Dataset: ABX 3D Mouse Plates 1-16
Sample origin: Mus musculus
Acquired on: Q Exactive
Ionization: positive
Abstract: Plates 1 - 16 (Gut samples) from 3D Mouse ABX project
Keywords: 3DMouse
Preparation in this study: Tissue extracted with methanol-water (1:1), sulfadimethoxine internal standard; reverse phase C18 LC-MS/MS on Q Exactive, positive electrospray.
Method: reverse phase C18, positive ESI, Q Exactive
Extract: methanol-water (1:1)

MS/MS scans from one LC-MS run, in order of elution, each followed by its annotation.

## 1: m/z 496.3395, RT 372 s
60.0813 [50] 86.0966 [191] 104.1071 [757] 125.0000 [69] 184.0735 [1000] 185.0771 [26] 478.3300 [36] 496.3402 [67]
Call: lysophosphatidylcholine; LPC 16:0; C24H50NO7P; [M+H]+. The spectrum gives chain length, not branching or attachment site.
Peak assignments: 60.0813 = C3H10N+; 86.0966 = C5H12N+; 104.1071 = C5H14NO+; 125.0000 = C2H6O4P+; 184.0735 = C5H15NO4P+; 496.3402 = precursor

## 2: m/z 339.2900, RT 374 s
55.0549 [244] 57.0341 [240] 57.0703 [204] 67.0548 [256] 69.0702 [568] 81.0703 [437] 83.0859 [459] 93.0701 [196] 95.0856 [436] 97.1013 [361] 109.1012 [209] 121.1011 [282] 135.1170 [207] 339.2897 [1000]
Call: C21H39O3+; most likely C21H40O4 as [M+H-H2O]+. No structure assigned. Class: Glycerolipids.
Peak assignments: 55.0549 = C4H7+; 57.0341 = C3H5O+; 57.0703 = C4H9+; 67.0548 = C5H7+; 69.0702 = C5H9+; 81.0703 = C6H9+; 83.0859 = C6H11+; 93.0701 = C7H9+; 95.0856 = C7H11+; 97.1013 = C7H13+; 109.1012 = C8H13+; 121.1011 = C9H13+; 135.1170 = C10H15+; 339.2897 = precursor

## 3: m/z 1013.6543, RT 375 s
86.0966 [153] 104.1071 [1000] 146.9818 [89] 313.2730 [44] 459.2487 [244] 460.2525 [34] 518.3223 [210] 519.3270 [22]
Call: Composition C48H100N2NaO14P2+; not identified further.
Peak assignments: 86.0966 = C5H12N+; 104.1071 = C5H14NO+; 146.9818 = C2H5NaO4P+

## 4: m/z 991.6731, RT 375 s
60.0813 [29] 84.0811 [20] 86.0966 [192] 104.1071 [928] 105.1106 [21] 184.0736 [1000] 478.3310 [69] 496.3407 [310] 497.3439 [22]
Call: Composition C48H101N2O14P2+; not identified further. Class: Glycerophospholipids.
Peak assignments: 86.0966 = C5H12N+; 104.1071 = C5H14NO+; 184.0736 = C5H15NO4P+

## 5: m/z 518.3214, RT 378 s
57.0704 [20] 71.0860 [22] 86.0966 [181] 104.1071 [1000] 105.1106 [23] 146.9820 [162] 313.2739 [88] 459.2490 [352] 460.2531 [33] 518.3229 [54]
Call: C24H50NO7P, seen as [M+Na]+: LPC 16:0. Branching and the place of the chain on the backbone are not determined. (lysophosphatidylcholine) Co-elutes with 3, which gives this ion as a fragment: possibly formed in the source.
Peak assignments: 57.0704 = C4H9+; 71.0860 = C5H11+; 86.0966 = C5H12N+; 104.1071 = C5H14NO+; 146.9820 = C2H5NaO4P+; 313.2739 = C19H37O3+; 459.2490 = C21H41NaO7P+ (C3H9N lost); 518.3229 = precursor

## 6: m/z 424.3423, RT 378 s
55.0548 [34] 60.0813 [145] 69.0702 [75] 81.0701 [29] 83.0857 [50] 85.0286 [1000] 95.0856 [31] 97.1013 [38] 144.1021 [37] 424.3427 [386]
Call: Composition C25H46NO4+; not identified further. Class: Fatty Acyls.
Peak assignments: 60.0813 = C3H10N+; 69.0702 = C5H9+; 83.0857 = C6H11+; 85.0286 = C4H5O2+; 424.3427 = precursor

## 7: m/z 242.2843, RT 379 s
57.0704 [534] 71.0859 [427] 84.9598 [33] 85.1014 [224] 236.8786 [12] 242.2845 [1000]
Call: Composition C16H36N+; not identified further.
Peak assignments: 57.0704 = C4H9+; 71.0859 = C5H11+; 85.1014 = C6H13+; 242.2845 = precursor

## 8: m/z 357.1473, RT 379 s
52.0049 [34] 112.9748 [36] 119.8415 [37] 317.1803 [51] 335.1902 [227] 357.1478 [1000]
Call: Unknown.

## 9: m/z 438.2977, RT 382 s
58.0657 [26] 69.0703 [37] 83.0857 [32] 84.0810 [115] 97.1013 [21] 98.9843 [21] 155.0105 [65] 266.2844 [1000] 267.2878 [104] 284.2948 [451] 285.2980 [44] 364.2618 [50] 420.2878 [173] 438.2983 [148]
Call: C21H44NO6P, seen as [M+H]+: LPE O-16:1. The chain is known only by its carbons and double bonds.
Peak assignments: 83.0857 = C6H11+; 84.0810 = C5H10N+; 97.1013 = C7H13+; 98.9843 = H4O4P+; 155.0105 = C3H8O5P+; 266.2844 = C18H36N+; 284.2948 = C18H38NO+; 364.2618 = C18H39NO4P+ (C3H6O2 lost); 420.2878 = C21H43NO5P+ (H2O lost); 438.2983 = precursor

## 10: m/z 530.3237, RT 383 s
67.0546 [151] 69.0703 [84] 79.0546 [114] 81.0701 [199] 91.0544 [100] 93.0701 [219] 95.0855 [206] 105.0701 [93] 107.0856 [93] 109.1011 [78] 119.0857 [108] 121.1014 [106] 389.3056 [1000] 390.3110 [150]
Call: Lipid: LPE 22:4 (C27H48NO7P, [M+H]+).
Peak assignments: 67.0546 = C5H7+; 69.0703 = C5H9+; 79.0546 = C6H7+; 81.0701 = C6H9+; 91.0544 = C7H7+; 93.0701 = C7H9+; 95.0855 = C7H11+; 105.0701 = C8H9+; 107.0856 = C8H11+; 109.1011 = C8H13+; 119.0857 = C9H11+; 121.1014 = C9H13+; 389.3056 = C25H41O3+

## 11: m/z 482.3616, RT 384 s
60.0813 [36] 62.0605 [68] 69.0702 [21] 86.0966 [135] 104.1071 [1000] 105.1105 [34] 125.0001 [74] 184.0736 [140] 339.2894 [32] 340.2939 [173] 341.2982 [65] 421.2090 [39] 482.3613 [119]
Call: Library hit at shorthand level: LPC O-16:0 | C24H52NO6P | [M+H]+. Branching and the place of the chain on the backbone are not determined.
Peak assignments: 60.0813 = C3H10N+; 86.0966 = C5H12N+; 104.1071 = C5H14NO+; 125.0001 = C2H6O4P+; 184.0736 = C5H15NO4P+; 482.3613 = precursor

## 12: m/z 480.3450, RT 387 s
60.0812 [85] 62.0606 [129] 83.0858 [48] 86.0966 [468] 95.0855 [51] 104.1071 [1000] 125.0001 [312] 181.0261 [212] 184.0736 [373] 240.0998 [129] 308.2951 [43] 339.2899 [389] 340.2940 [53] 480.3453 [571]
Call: C24H51NO6P+; most likely C24H50NO6P as [M+H]+. No structure assigned. Class: Glycerophospholipids.
Peak assignments: 60.0812 = C3H10N+; 62.0606 = C2H8NO+; 83.0858 = C6H11+; 86.0966 = C5H12N+; 95.0855 = C7H11+; 104.1071 = C5H14NO+; 125.0001 = C2H6O4P+; 181.0261 = C5H10O5P+; 184.0736 = C5H15NO4P+; 240.0998 = C8H19NO5P+; 308.2951 = C20H38NO+; 339.2899 = C21H39O3+; 480.3453 = precursor

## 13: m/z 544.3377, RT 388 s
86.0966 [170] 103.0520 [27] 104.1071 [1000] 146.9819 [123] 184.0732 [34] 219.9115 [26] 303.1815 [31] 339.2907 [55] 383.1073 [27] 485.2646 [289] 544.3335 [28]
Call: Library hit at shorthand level: LPC 18:1 | C26H52NO7P | [M+Na]+.
Peak assignments: 86.0966 = C5H12N+; 104.1071 = C5H14NO+; 146.9819 = C2H5NaO4P+; 339.2907 = C21H39O3+; 485.2646 = C23H43NaO7P+ (C3H9N lost); 544.3335 = precursor

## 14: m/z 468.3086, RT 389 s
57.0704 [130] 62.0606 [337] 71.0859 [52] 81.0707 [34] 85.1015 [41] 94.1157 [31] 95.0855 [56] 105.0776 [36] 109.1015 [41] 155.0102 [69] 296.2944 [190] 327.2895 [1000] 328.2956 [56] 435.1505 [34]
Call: lysophosphatidylethanolamine; LPE 17:0; C22H46NO7P; [M+H]+. Branching and the place of the chain on the backbone are not determined.
Peak assignments: 57.0704 = C4H9+; 62.0606 = C2H8NO+; 71.0859 = C5H11+; 85.1015 = C6H13+; 95.0855 = C7H11+; 109.1015 = C8H13+; 155.0102 = C3H8O5P+; 296.2944 = C19H38NO+; 327.2895 = C20H39O3+

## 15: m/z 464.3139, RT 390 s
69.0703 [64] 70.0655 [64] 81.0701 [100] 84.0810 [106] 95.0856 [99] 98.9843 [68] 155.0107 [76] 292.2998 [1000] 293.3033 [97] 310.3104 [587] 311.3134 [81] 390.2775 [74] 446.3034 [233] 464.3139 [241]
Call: C23H47NO6P+; most likely C23H46NO6P as [M+H]+. No structure assigned. Class: Glycerophospholipids.
Peak assignments: 69.0703 = C5H9+; 70.0655 = C4H8N+; 81.0701 = C6H9+; 84.0810 = C5H10N+; 95.0856 = C7H11+; 98.9843 = H4O4P+; 155.0107 = C3H8O5P+; 292.2998 = C20H38N+; 310.3104 = C20H40NO+; 390.2775 = C20H41NO4P+ (C3H6O2 lost); 446.3034 = C23H45NO5P+ (H2O lost); 464.3139 = precursor
Possible structures for C23H46NO6P [M+H]+ (probability): CCCCCC=CCC=CCCCCCCCCNCCOP(=O)(O)OCC(O)CO (in silico) 0.13; other 0.87

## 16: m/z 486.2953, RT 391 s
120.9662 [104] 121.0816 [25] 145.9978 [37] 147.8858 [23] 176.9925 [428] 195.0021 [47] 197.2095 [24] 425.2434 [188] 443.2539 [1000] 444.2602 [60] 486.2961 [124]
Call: [M+Na]+ of LPE O-18:2, C23H46NO6P.
Peak assignments: 176.9925 = C3H7NaO5P+; 195.0021 = C3H9NaO6P+; 425.2434 = C21H39NaO5P+ (C2H7NO lost); 443.2539 = C21H41NaO6P+ (C2H5N lost); 486.2961 = precursor

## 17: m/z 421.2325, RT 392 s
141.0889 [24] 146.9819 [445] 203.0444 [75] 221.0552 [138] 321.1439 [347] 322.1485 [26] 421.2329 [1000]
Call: C18H39NaO7P+; most likely C18H39O7P as [M+Na]+. No structure assigned. Class: Organic phosphoric acids and derivatives.
Peak assignments: 141.0889 = C6H14NaO2+; 146.9819 = C2H5NaO4P+; 203.0444 = C6H13NaO4P+; 221.0552 = C6H15NaO5P+; 321.1439 = C12H27NaO6P+; 421.2329 = precursor
Possible structures for C18H39O7P [M+Na]+ (probability): Tri(butoxyethyl)phosphate, CCCCOCCOP(=O)(OCCOCCCC)OCCOCCCC 0.17; other 0.83

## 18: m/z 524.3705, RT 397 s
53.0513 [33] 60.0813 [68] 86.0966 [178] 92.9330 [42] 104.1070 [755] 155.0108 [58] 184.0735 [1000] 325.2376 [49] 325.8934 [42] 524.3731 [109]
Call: Fragments are those of a lysophosphatidylcholine. Mass fits LPC 18:0, C26H54NO7P, as [M+H]+. Branching and the place of the chain on the backbone are not determined.
Peak assignments: 60.0813 = C3H10N+; 86.0966 = C5H12N+; 104.1070 = C5H14NO+; 155.0108 = C3H8O5P+; 184.0735 = C5H15NO4P+; 524.3731 = precursor

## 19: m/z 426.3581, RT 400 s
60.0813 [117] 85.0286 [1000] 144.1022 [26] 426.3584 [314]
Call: Composition C25H48NO4+; not identified further. Class: Fatty Acyls.
Peak assignments: 60.0813 = C3H10N+; 85.0286 = C4H5O2+; 426.3584 = precursor

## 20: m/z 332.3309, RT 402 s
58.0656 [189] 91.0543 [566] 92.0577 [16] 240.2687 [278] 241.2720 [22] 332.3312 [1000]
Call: [M]+ of C23H42N: Benzyl-dimethyl-tetradecylammonium, CCCCCCCCCCCCCC[N+](C)(C)Cc1ccccc1, or an isomer much like it. Class: Benzene and substituted derivatives.
Peak assignments: 58.0656 = C3H8N+; 91.0543 = C7H7+; 240.2687 = C16H34N+ (C7H8 lost); 332.3312 = precursor
Possible structures for C23H42N [M]+ (probability): Benzyl-dimethyl-tetradecylammonium, CCCCCCCCCCCCCC[N+](C)(C)Cc1ccccc1 0.97; other 0.03

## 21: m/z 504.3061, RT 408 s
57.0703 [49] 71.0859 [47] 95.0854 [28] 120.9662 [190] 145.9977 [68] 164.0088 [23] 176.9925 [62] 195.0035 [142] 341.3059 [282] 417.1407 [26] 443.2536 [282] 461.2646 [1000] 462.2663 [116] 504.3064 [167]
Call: [M+Na]+ of LPE 18:0, C23H48NO7P; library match, given at the level the spectrum supports. The spectrum gives chain length, not branching or attachment site.
Peak assignments: 145.9977 = C2H6NNaO3P+; 164.0088 = C2H8NNaO4P+; 176.9925 = C3H7NaO5P+; 195.0035 = C3H9NaO6P+; 341.3059 = C21H41O3+; 443.2536 = C21H41NaO6P+ (C2H7NO lost); 461.2646 = C21H43NaO7P+ (C2H5N lost); 504.3064 = precursor

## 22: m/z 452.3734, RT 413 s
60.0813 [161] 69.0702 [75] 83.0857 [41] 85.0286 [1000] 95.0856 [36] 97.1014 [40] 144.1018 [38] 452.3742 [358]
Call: Composition C27H50NO4+; not identified further. Class: Fatty Acyls.
Peak assignments: 60.0813 = C3H10N+; 69.0702 = C5H9+; 83.0857 = C6H11+; 85.0286 = C4H5O2+; 97.1014 = C7H13+; 452.3742 = precursor

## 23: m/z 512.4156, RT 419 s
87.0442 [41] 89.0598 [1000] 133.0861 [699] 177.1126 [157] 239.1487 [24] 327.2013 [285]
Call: C26H58NO8+; most likely C26H54O8 as [M+NH4]+. No structure assigned.
Peak assignments: 87.0442 = C4H7O2+; 89.0598 = C4H9O2+; 133.0861 = C6H13O3+; 177.1126 = C8H17O4+; 327.2013 = C14H31O8+
Possible structures for C26H54O8 [M+NH4]+ (probability): Dodecylheptaglycol, CCCCCCCCCCCCOCCOCCOCCOCCOCCOCCOCCO 0.30; CCCCCCCCCCC(C)OCCOCCOCCOCCOCCOCCOCCO (in silico) 0.05; other 0.65

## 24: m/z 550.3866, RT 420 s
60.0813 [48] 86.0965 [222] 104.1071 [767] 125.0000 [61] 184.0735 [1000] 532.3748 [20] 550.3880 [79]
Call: [M+H]+ of LPC 20:1, C28H56NO7P (rule-based lipid annotation). The chain is known only by its carbons and double bonds.
Peak assignments: 60.0813 = C3H10N+; 86.0965 = C5H12N+; 104.1071 = C5H14NO+; 125.0000 = C2H6O4P+; 184.0735 = C5H15NO4P+; 550.3880 = precursor

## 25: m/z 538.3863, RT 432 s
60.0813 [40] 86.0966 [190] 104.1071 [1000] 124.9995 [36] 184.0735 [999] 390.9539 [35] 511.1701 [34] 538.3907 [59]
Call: [M+H]+ of LPC 19:0, C27H56NO7P (rule-based lipid annotation). The spectrum gives chain length, not branching or attachment site.
Peak assignments: 60.0813 = C3H10N+; 86.0966 = C5H12N+; 104.1071 = C5H14NO+; 184.0735 = C5H15NO4P+; 538.3907 = precursor

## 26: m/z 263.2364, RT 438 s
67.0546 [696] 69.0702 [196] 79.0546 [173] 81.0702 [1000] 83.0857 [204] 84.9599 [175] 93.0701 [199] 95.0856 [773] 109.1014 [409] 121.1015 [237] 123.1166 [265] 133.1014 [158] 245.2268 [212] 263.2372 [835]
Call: Composition C18H31O+; not identified further. Class: Fatty Acyls. Possibly formed in the source.
Peak assignments: 67.0546 = C5H7+; 69.0702 = C5H9+; 79.0546 = C6H7+; 81.0702 = C6H9+; 83.0857 = C6H11+; 93.0701 = C7H9+; 95.0856 = C7H11+; 109.1014 = C8H13+; 121.1015 = C9H13+; 123.1166 = C9H15+; 133.1014 = C10H13+; 245.2268 = C18H29+ (H2O lost); 263.2372 = precursor

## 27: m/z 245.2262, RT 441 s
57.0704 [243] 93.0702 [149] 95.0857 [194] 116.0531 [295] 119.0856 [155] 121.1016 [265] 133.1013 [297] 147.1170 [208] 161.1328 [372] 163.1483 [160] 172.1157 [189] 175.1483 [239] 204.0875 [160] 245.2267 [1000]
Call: Composition C18H29+; not identified further. Possibly formed in the source.
Peak assignments: 57.0704 = C4H9+; 93.0702 = C7H9+; 95.0857 = C7H11+; 119.0856 = C9H11+; 121.1016 = C9H13+; 133.1013 = C10H13+; 147.1170 = C11H15+ (C7H14 lost); 161.1328 = C12H17+ (C6H12 lost); 163.1483 = C12H19+ (C6H10 lost); 175.1483 = C13H19+ (C5H10 lost); 245.2267 = precursor

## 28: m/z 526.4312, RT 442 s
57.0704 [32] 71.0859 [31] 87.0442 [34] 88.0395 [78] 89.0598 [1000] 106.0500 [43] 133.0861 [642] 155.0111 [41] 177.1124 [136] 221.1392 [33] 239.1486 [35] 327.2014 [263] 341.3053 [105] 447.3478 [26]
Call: C27H60NO8+; most likely C27H56O8 as [M+NH4]+. No structure assigned. Class: Organooxygen compounds.
Peak assignments: 327.2014 = C14H31O8+
Possible structures for C27H56O8 [M+NH4]+ (probability): CCCCCCCCCCCCCOCCOCCOCCOCCOCCOCCOCCO 0.19; CCCCCCCCCCCC(C)OCCOCCOCCOCCOCCOCCOCCO (in silico) 0.10; other 0.71

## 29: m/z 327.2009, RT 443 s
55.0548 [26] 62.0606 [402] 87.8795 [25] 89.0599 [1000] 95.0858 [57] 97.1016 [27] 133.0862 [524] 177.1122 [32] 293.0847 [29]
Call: C14H30O8, seen as [M+H]+; assigned to heptaethylene glycol, OCCOCCOCCOCCOCCOCCOCCO. Class: Organooxygen compounds.
Peak assignments: 89.0599 = C4H9O2+; 95.0858 = C7H11+; 133.0862 = C6H13O3+
Possible structures for C14H30O8 [M+H]+ (probability): heptaethylene glycol, OCCOCCOCCOCCOCCOCCOCCO 0.98; other 0.02

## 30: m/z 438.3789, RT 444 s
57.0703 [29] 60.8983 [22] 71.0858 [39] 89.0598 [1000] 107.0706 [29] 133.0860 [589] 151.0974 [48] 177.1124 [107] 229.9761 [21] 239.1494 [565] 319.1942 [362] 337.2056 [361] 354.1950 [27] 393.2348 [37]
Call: C23H52NO6+; most likely C23H48O6 as [M+NH4]+. No structure assigned. Class: Organooxygen compounds.
Peak assignments: 151.0974 = C6H15O4+; 239.1494 = C10H23O6+
Possible structures for C23H48O6 [M+NH4]+ (probability): 2-[2-[2-[2-(2-tridecoxyethoxy)ethoxy]ethoxy]ethoxy]ethanol, CCCCCCCCCCCCCOCCOCCOCCOCCOCCO 0.14; CCCCCCCCCCCC(C)OCCOCCOCCOCCOCCO (in silico) 0.09; CCCCCCCC(CCCCC)OCCOCCOCCOCCOCCO 0.03; other 0.74

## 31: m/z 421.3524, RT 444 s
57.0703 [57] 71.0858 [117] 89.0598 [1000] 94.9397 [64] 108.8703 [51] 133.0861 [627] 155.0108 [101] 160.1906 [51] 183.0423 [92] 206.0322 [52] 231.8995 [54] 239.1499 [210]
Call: C23H49O6+; most likely C23H48O6 as [M+H]+. No structure assigned. Class: Organooxygen compounds.
Peak assignments: 57.0703 = C4H9+; 71.0858 = C5H11+; 239.1499 = C10H23O6+
Possible structures for C23H48O6 [M+H]+ (probability): 2-[2-[2-[2-(2-tridecoxyethoxy)ethoxy]ethoxy]ethoxy]ethanol, CCCCCCCCCCCCCOCCOCCOCCOCCOCCO 0.12; CCCCCCCCCCCC(C)OCCOCCOCCOCCOCCO (in silico) 0.03; other 0.85

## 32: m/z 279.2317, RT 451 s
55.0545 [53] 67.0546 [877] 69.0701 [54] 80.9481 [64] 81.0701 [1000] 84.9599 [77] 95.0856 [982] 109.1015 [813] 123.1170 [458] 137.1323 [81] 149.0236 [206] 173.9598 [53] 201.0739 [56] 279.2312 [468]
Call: Composition C18H31O2+; not identified further.
Peak assignments: 55.0545 = C4H7+; 67.0546 = C5H7+; 69.0701 = C5H9+; 81.0701 = C6H9+; 95.0856 = C7H11+; 109.1015 = C8H13+; 123.1170 = C9H15+; 137.1323 = C10H17+; 279.2312 = precursor

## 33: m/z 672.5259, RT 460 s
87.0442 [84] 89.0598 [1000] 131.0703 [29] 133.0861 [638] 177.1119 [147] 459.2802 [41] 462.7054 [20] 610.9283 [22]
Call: C34H74NO11+; most likely C34H70O11 as [M+NH4]+. No structure assigned.
Peak assignments: 87.0442 = C4H7O2+; 89.0598 = C4H9O2+; 133.0861 = C6H13O3+; 177.1119 = C8H17O4+; 459.2802 = C20H43O11+
Possible structures for C34H70O11 [M+NH4]+ (probability): CCCCCCCCCCCCCCOCCOCCOCCOCCOCCOCCOCCOCCOCCOCCO 0.28; CCCCCCCCCCCCC(C)OCCOCCOCCOCCOCCOCCOCCOCCOCCOCCO (in silico) 0.05; other 0.67
